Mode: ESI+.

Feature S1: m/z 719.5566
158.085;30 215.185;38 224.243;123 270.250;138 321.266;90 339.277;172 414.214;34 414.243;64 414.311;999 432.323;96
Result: No annotation. Retention time: 8.8 min.

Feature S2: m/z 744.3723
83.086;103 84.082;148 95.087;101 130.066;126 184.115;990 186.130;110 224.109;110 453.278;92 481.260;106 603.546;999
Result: Unassigned. Retention time: 8.7 min.

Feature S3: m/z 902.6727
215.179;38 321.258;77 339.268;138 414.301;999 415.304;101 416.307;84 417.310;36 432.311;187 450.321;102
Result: No confident match or formula. Retention time: 8.8 min.

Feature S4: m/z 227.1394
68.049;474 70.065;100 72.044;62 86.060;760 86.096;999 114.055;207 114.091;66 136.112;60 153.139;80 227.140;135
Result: Level 2: cyclo(L-Leu-L-4-Hyp) | C11H18N2O3 | [M+H]+ | CC(C)CC1NC(=O)C2CC(O)CN2C1=O No standard was run, so an isomer is possible. Compound class: Organic acids and derivatives / Carboxylic acids and derivatives. Retention time: 8.9 min.
Peak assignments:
227.140 C11H19N2O3+ (precursor)
153.139 C9H17N2+
136.112 C9H14N+
114.091 C6H12NO+
114.055 C5H8NO2+
86.096 C5H12N+
86.060 C4H8NO+
72.044 C3H6NO+
70.065 C4H8N+
68.049 C4H6N+

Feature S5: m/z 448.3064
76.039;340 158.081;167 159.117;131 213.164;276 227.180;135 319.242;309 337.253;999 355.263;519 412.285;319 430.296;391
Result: Ion formula C26H42NO5+; adduct and structure open. Class: Steroids and steroid derivatives. Confidence 1.00. Retention time: 8.7 min.
Peak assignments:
430.296 C26H40NO4+
412.285 C26H38NO3+
355.263 C24H35O2+
337.253 C24H33O+
319.242 C24H31+
227.180 C17H23+
213.164 C16H21+
159.117 C12H15+
158.081 C7H12NO3+
76.039 C2H6NO2+

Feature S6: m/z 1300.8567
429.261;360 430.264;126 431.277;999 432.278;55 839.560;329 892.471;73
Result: No confident match or formula. Retention time: 8.4 min.

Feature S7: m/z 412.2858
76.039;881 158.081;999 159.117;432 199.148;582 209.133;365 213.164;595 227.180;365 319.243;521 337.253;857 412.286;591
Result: Ion formula C26H38NO3+; adduct and structure open. Class: Steroids and steroid derivatives. May be an in-source fragment. Confidence 0.99. Retention time: 8.5 min.
Peak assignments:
412.286 C26H38NO3+ (precursor)
337.253 C24H33O+
319.243 C24H31+
227.180 C17H23+
213.164 C16H21+
209.133 C16H17+
199.148 C15H19+
159.117 C12H15+
158.081 C7H12NO3+
76.039 C2H6NO2+

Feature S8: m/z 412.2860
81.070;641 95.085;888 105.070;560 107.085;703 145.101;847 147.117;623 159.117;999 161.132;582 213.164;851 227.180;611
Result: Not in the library, but it fragments like a known compound (CC12CCC(O)CC1=CCC1C2CCC2(C)C(Nc3cc(C(=O)O)ccc3O)CCC12) offset by -13.9793 = +H2 -O. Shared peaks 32, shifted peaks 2. So [M+H]+ of C26H37NO3. The scaffold is a hypothesis. Retention time: 8.6 min.
Peak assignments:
227.180 C17H23+
213.164 C16H21+
161.132 C12H17+
159.117 C12H15+
147.117 C11H15+
145.101 C11H13+
107.085 C8H11+
105.070 C8H9+
95.085 C7H11+
81.070 C6H9+

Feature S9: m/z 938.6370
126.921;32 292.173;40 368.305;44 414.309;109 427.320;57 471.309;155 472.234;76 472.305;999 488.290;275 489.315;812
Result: Unassigned. Retention time: 8.8 min.

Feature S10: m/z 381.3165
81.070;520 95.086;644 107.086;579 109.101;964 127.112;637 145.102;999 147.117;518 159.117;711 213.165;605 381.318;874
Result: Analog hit: 24-oxocholesterol (LMST01010133) | CC(C)C(=O)CCC(C)C1CCC2C3CC=C4CC(O)CCC4(C)C3CCC12C | [M+H-H2O]+ | delta -2.0157 | -H2. (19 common, 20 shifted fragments) Ion formula C27H41O+. Treat the relationship as a lead only. Retention time: 8.8 min.
Peak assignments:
381.318 C27H41O+ (precursor)
213.165 C16H21+
159.117 C12H15+
147.117 C11H15+
145.102 C11H13+
127.112 C8H15O+
109.101 C8H13+
107.086 C8H11+
95.086 C7H11+
81.070 C6H9+

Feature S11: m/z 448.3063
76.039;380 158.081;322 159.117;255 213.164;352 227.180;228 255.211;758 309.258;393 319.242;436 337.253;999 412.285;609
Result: Ion formula C26H42NO5+; adduct and structure open. Class: Steroids and steroid derivatives. Confidence 1.00. Retention time: 8.6 min.
Peak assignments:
412.285 C26H38NO3+
337.253 C24H33O+
319.242 C24H31+
309.258 C23H33+
255.211 C19H27+
227.180 C17H23+
213.164 C16H21+
159.117 C12H15+
158.081 C7H12NO3+
76.039 C2H6NO2+

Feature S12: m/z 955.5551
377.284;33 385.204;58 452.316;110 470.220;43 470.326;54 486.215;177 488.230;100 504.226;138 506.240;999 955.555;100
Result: No annotation. Retention time: 8.8 min.

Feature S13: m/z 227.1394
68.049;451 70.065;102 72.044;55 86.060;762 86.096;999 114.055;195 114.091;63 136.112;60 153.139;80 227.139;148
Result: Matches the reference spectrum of cyclo(L-Leu-L-4-Hyp). Formula C11H18N2O3, ion [M+H]+, structure CC(C)CC1NC(=O)C2CC(O)CN2C1=O. No standard was run, so an isomer is possible. Belongs to Organic acids and derivatives / Carboxylic acids and derivatives. Retention time: 9.1 min.
Peak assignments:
227.139 C11H19N2O3+ (precursor)
153.139 C9H17N2+
136.112 C9H14N+
114.091 C6H12NO+
114.055 C5H8NO2+
86.096 C5H12N+
86.060 C4H8NO+
72.044 C3H6NO+
70.065 C4H8N+
68.049 C4H6N+

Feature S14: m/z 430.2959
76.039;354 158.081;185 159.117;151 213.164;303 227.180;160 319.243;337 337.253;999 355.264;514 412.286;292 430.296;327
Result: Ion formula C26H40NO4+; adduct and structure open. Class: Steroids and steroid derivatives. Confidence 1.00. Retention time: 8.7 min.
Peak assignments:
430.296 C26H40NO4+ (precursor)
412.286 C26H38NO3+
355.264 C24H35O2+
337.253 C24H33O+
319.243 C24H31+
227.180 C17H23+
213.164 C16H21+
159.117 C12H15+
158.081 C7H12NO3+
76.039 C2H6NO2+

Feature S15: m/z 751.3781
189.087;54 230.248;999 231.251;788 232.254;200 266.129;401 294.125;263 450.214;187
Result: No annotation. Retention time: 8.4 min.

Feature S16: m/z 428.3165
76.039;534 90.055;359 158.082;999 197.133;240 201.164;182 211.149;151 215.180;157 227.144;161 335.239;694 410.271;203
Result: Ion formula C27H42NO3+; adduct and structure open. Class: Steroids and steroid derivatives. Confidence 0.99. Retention time: 8.9 min.
Peak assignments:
227.144 C16H19O+
215.180 C16H23+
211.149 C16H19+
201.164 C15H21+
197.133 C15H17+
158.082 C7H12NO3+
90.055 C3H8NO2+
76.039 C2H6NO2+

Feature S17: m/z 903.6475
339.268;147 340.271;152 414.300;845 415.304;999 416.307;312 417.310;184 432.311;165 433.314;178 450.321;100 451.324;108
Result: No confident match or formula. Retention time: 8.8 min.

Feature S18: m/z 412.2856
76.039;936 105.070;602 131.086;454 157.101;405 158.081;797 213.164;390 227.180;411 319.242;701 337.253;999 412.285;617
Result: Level 3: related to the [M+H-2H2O]+ ion of Glycoursodeoxycholic acid, CC(CCC(=O)NCC(=O)O)C1CCC2C3C(O)CC4CC(O)CCC4(C)C3CCC12C, with -H2 (-2.0157 Da). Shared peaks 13, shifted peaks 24. Ion formula C26H38NO3+. Treat the relationship as a lead only. Retention time: 8.6 min.
Peak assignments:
412.285 C26H38NO3+ (precursor)
337.253 C24H33O+
319.242 C24H31+
227.180 C17H23+
213.164 C16H21+
158.081 C7H12NO3+
157.101 C12H13+
131.086 C10H11+
105.070 C8H9+
76.039 C2H6NO2+

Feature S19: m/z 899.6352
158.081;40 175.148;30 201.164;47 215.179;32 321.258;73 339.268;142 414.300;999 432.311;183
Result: Ion formula C52H87N2O10+; adduct and structure open. Class: Steroids and steroid derivatives. Confidence 1.00. Retention time: 8.6 min.
Peak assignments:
432.311 C26H42NO4+
414.300 C26H40NO3+
339.268 C24H35O+
321.258 C24H33+
201.164 C15H21+
158.081 C7H12NO3+
Chance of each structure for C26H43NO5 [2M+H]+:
glycodeoxycholic acid, CC(CCC(=O)NCC(=O)O)C1CCC2C3CCC4CC(O)CCC4(C)C3CC(O)C12C 0.30
Glycoursodeoxycholic acid, CC(CCC(=O)NCC(=O)O)C1CCC2C3C(O)CC4CC(O)CCC4(C)C3CCC12C 0.29
Glycohyodeoxycholic acid, CC(CCC(=O)NCC(=O)O)C1CCC2C3CC(O)C4CC(O)CCC4(C)C3CCC12C 0.04
none of these 0.37

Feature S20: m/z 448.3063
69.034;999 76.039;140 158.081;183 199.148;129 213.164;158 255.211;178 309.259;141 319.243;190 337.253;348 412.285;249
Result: Ion formula C26H42NO5+; adduct and structure open. Class: Steroids and steroid derivatives. Confidence 1.00. Retention time: 8.5 min.
Peak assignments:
412.285 C26H38NO3+
337.253 C24H33O+
319.243 C24H31+
309.259 C23H33+
255.211 C19H27+
213.164 C16H21+
199.148 C15H19+
158.081 C7H12NO3+
76.039 C2H6NO2+
69.034 C4H5O+

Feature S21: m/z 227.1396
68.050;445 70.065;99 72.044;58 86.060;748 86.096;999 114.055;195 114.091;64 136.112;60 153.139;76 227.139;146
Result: Neutral formula C11H18N2O3 ([M+H]+); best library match cyclo(L-Leu-L-4-Hyp), SMILES CC(C)CC1NC(=O)C2CC(O)CN2C1=O. Stereochemistry is not determined. (Organic acids and derivatives / Carboxylic acids and derivatives). Retention time: 8.8 min.
Peak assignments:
227.139 C11H19N2O3+ (precursor)
153.139 C9H17N2+
136.112 C9H14N+
114.091 C6H12NO+
114.055 C5H8NO2+
86.096 C5H12N+
86.060 C4H8NO+
72.044 C3H6NO+
70.065 C4H8N+
68.050 C4H6N+

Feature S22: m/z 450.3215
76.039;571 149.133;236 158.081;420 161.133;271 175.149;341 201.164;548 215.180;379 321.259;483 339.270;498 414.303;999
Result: Glycoursodeoxycholic acid, C26H43NO5, [M+H]+, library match (level 2). SMILES CC(CCC(=O)NCC(=O)O)C1CCC2C3C(O)CC4CC(O)CCC4(C)C3CCC12C. Belongs to Lipids and lipid-like molecules > Steroids and steroid derivatives. Retention time: 8.6 min.
Peak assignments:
339.270 C24H35O+
215.180 C16H23+
201.164 C15H21+
175.149 C13H19+
161.133 C12H17+
158.081 C7H12NO3+ from *C(C)CCC(=O)NCC(=O)O
149.133 C11H17+
76.039 C2H6NO2+

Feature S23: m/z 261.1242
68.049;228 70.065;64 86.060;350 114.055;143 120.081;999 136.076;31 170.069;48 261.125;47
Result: Tentative: cyclo(Phe-4-Hyp) (C14H16N2O3, [M+H]+), O=C1NC(Cc2ccccc2)C(=O)N2CC(O)CC12, or a close isomer. Ambiguous: cyclo(-L-Phe-D-6-Hyp) (O=C1C(Cc2ccccc2)NC(=O)C2(O)CCCN12) fits too. Belongs to Organic acids and derivatives / Carboxylic acids and derivatives. Retention time: 8.5 min.
Peak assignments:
261.125 C14H17N2O3+ (precursor)
120.081 C8H10N+
114.055 C5H8NO2+
86.060 C4H8NO+
70.065 C4H8N+
68.049 C4H6N+

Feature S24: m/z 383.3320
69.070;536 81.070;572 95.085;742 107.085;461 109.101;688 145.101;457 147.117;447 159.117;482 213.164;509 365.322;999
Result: Precursor ion composition C27H43O+; no structure assigned. Retention time: 9.0 min.
Peak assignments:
365.322 C27H41+
213.164 C16H21+
159.117 C12H15+
147.117 C11H15+
145.101 C11H13+
109.101 C8H13+
107.085 C8H11+
95.085 C7H11+
81.070 C6H9+
69.070 C5H9+

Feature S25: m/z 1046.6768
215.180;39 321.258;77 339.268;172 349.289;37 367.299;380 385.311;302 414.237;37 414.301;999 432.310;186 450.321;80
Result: Not annotated. Retention time: 8.8 min.

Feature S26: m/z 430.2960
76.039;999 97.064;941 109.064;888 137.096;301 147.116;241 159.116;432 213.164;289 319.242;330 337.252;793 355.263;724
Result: Ion formula C26H40NO4+; adduct and structure open. Class: Steroids and steroid derivatives. Confidence 1.00. Retention time: 9.1 min.
Peak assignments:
355.263 C24H35O2+
337.252 C24H33O+
319.242 C24H31+
213.164 C16H21+
159.116 C12H15+
147.116 C11H15+
137.096 C9H13O+
109.064 C7H9O+
97.064 C6H9O+
76.039 C2H6NO2+

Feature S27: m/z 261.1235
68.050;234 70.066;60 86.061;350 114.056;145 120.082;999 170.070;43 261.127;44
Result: Ion C14H17N2O3+, likely [M+H]+ of C14H16N2O3; structure open. Class: Carboxylic acids and derivatives. Confidence 0.92. Retention time: 8.4 min.
Peak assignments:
261.127 C14H17N2O3+ (precursor)
120.082 C8H10N+
114.056 C5H8NO2+
86.061 C4H8NO+
70.066 C4H8N+
68.050 C4H6N+
Chance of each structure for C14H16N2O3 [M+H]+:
cyclo(Phe-4-Hyp), O=C1C(Cc2ccccc2)N=C(O)C2CC(O)CN12 0.30
cyclo(tyrosyl-prolyl), O=C1NC(Cc2ccc(O)cc2)C(=O)N2CCCC12 0.27
cyclo(-L-Phe-D-6-Hyp), O=C1C(Cc2ccccc2)N=C(O)C2(O)CCCN12 0.09
O=C1NC(Cc2ccccc2)C(=O)N2CCC(O)C12 0.03
none of these 0.31

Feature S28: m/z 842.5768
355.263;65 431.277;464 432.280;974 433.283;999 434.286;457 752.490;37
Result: Unknown. Retention time: 8.5 min.

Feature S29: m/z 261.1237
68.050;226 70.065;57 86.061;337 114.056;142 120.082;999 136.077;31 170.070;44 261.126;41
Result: Ion C14H17N2O3+, likely [M+H]+ of C14H16N2O3; structure open. Class: Carboxylic acids and derivatives. Confidence 0.92. Retention time: 8.9 min.
Peak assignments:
261.126 C14H17N2O3+ (precursor)
120.082 C8H10N+
114.056 C5H8NO2+
86.061 C4H8NO+
70.065 C4H8N+
68.050 C4H6N+
Chance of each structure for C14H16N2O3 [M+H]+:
cyclo(Phe-4-Hyp), O=C1C(Cc2ccccc2)N=C(O)C2CC(O)CN12 0.30
cyclo(tyrosyl-prolyl), O=C1NC(Cc2ccc(O)cc2)C(=O)N2CCCC12 0.27
cyclo(-L-Phe-D-6-Hyp), O=C1C(Cc2ccccc2)N=C(O)C2(O)CCCN12 0.09
O=C1NC(Cc2ccccc2)C(=O)N2CCC(O)C12 0.03
none of these 0.31

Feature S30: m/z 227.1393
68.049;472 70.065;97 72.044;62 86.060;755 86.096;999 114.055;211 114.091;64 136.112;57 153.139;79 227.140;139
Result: cyclo(L-Leu-L-4-Hyp), C11H18N2O3, [M+H]+, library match (level 2). SMILES C1(CC(C)C)NC(=O)C2CC(O)CN2C1=O A positional isomer or stereoisomer could give the same spectrum. (Organic acids and derivatives / Carboxylic acids and derivatives). Retention time: 8.7 min.
Peak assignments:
227.140 C11H19N2O3+ (precursor)
153.139 C9H17N2+
136.112 C9H14N+
114.091 C6H12NO+
114.055 C5H8NO2+
86.096 C5H12N+
86.060 C4H8NO+
72.044 C3H6NO+
70.065 C4H8N+
68.049 C4H6N+

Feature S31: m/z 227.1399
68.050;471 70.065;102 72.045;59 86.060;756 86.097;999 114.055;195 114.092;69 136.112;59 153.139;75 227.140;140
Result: cyclo(L-Leu-L-4-Hyp), C11H18N2O3, [M+H]+, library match (level 2). SMILES CC(C)CC1NC(=O)C2CC(O)CN2C1=O Regioisomers cannot be ruled out by MS2. Belongs to Organic acids and derivatives / Carboxylic acids and derivatives. Retention time: 8.5 min.
Peak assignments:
227.140 C11H19N2O3+ (precursor)
153.139 C9H17N2+
136.112 C9H14N+
114.092 C6H12NO+
114.055 C5H8NO2+
86.097 C5H12N+
86.060 C4H8NO+
72.045 C3H6NO+
70.065 C4H8N+
68.050 C4H6N+

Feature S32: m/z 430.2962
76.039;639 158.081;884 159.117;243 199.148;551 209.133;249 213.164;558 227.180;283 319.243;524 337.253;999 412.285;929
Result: Ion formula C26H40NO4+; adduct and structure open. Class: Steroids and steroid derivatives. Confidence 1.00. Retention time: 8.5 min.
Peak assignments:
412.285 C26H38NO3+
337.253 C24H33O+
319.243 C24H31+
227.180 C17H23+
213.164 C16H21+
209.133 C16H17+
199.148 C15H19+
159.117 C12H15+
158.081 C7H12NO3+
76.039 C2H6NO2+

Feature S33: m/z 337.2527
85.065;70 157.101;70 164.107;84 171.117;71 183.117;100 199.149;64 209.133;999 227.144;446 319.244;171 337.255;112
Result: Best ion formula, uncertain: C24H33O+. May be an in-source fragment. Confidence 0.84. Retention time: 8.4 min.
Peak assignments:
337.255 C24H33O+ (precursor)
227.144 C16H19O+
209.133 C16H17+
199.149 C15H19+
183.117 C14H15+
171.117 C13H15+
157.101 C12H13+
85.065 C5H9O+

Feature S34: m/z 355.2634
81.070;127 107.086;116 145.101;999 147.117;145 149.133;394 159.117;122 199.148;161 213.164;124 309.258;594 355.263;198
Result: Ion formula C24H35O2+; adduct and structure open. Class: Steroids and steroid derivatives. May be an in-source fragment. Confidence 1.00. Retention time: 9.1 min.
Peak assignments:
355.263 C24H35O2+ (precursor)
309.258 C23H33+
213.164 C16H21+
199.148 C15H19+
159.117 C12H15+
149.133 C11H17+
147.117 C11H15+
145.101 C11H13+
107.086 C8H11+
81.070 C6H9+

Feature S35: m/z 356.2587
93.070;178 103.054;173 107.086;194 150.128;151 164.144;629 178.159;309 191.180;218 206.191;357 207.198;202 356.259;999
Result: Ion formula C23H34NO2+; adduct and structure open. Confidence 0.99. Retention time: 8.4 min.
Peak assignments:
356.259 C23H34NO2+ (precursor)
206.191 C14H24N+
191.180 C14H23+
178.159 C12H20N+
164.144 C11H18N+
150.128 C10H16N+
107.086 C8H11+
103.054 C8H7+
93.070 C7H9+

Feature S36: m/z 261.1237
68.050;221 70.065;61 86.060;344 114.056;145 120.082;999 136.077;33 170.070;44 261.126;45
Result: Ion C14H17N2O3+, likely [M+H]+ of C14H16N2O3; structure open. Class: Carboxylic acids and derivatives. Confidence 0.92. Retention time: 9.0 min.
Peak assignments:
261.126 C14H17N2O3+ (precursor)
120.082 C8H10N+
114.056 C5H8NO2+
86.060 C4H8NO+
70.065 C4H8N+
68.050 C4H6N+
Chance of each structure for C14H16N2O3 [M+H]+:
cyclo(Phe-4-Hyp), O=C1C(Cc2ccccc2)N=C(O)C2CC(O)CN12 0.30
cyclo(tyrosyl-prolyl), O=C1NC(Cc2ccc(O)cc2)C(=O)N2CCCC12 0.27
cyclo(-L-Phe-D-6-Hyp), O=C1C(Cc2ccccc2)N=C(O)C2(O)CCCN12 0.09
O=C1NC(Cc2ccccc2)C(=O)N2CCC(O)C12 0.03
none of these 0.31

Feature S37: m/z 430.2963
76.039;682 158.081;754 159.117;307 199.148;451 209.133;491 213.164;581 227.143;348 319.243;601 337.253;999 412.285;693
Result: C26H43NO6, seen as [M+H-2H2O]+. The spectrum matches glycocholic acid, C1CC(C(C)CCC(=O)NCC(=O)O)C2(C)C(O)CC3C(C(O)CC4CC(O)CCC43C)C12 (MSI level 2). Class: Steroids and steroid derivatives. Retention time: 8.4 min.
Peak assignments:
412.285 C26H38NO3+
337.253 C24H33O+
319.243 C24H31+
227.143 C16H19O+
213.164 C16H21+
209.133 C16H17+
199.148 C15H19+
159.117 C12H15+
158.081 C7H12NO3+ from *C(C)CCC(=O)NCC(=O)O
76.039 C2H6NO2+

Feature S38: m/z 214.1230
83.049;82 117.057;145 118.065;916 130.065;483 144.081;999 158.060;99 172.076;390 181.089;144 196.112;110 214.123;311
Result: Ion formula C14H16NO+; adduct and structure open. Class: Indoles and derivatives. Confidence 1.00. Retention time: 9.0 min.
Peak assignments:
214.123 C14H16NO+ (precursor)
196.112 C14H14N+
181.089 C13H11N+•
172.076 C11H10NO+
158.060 C10H8NO+
144.081 C10H10N+
130.065 C9H8N+
118.065 C8H8N+
117.057 C8H7N+•
83.049 C5H7O+

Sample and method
Source: Burkholderia
Instrument: Orbitrap ID-X
Extract: butanol
Medium: 2S4G
Method: Orbitrap ID-X LC-MS/MS
Study: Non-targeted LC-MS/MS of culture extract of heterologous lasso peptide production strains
